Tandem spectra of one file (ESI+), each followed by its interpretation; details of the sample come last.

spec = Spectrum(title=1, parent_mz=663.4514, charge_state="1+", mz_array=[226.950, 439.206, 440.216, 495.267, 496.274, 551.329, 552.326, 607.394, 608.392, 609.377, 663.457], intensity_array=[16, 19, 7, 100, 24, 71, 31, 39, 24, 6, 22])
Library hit: Tris(2,4-di-tert-butylphenyl)phosphate; C42H63O4P; [M+H]+; CC(C)(C)c1ccc(OP(=O)(Oc2ccc(C(C)(C)C)cc2C(C)(C)C)Oc2ccc(C(C)(C)C)cc2C(C)(C)C)c(C(C)(C)C)c1. Isomers are not excluded. Class: Organic phosphoric acids and derivatives. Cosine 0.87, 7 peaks. Elutes at 706 s.
Peak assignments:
- 439.206 C26H32O4P+
- 495.267 C30H40O4P+
- 496.274 C30H41O4P+•
- 551.329 C34H48O4P+
- 607.394 C38H56O4P+ loss of C4H8
- 663.457 precursor

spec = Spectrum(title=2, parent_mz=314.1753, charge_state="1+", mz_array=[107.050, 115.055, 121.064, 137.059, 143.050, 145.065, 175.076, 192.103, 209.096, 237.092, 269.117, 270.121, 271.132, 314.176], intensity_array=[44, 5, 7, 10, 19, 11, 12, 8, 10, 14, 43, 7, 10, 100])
Composition C19H24NO3+; not identified further. Class: Isoquinolines and derivatives. (p = 1.00). Elutes at 207 s.
Peak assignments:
- 107.050 C7H7O+
- 115.055 C9H7+
- 137.059 C8H9O2+
- 143.050 C10H7O+
- 145.065 C10H9O+
- 175.076 C11H11O2+
- 192.103 C11H14NO2+
- 209.096 C15H13O+
- 237.092 C16H13O2+ loss of C3H11NO
- 269.117 C17H17O3+ loss of C2H7N
- 314.176 precursor

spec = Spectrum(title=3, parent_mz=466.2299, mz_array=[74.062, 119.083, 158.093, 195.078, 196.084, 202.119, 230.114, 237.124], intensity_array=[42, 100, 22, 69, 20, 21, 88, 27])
No annotation. Elutes at 117 s.

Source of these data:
Source given for the study: food metagenome
Mass spectrometer: maXis
Method: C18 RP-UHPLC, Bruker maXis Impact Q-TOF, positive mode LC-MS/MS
Material: food and beverage
Extract: ethanol
Title: Global Foodomics dataset 3500
Keywords: food
MassIVE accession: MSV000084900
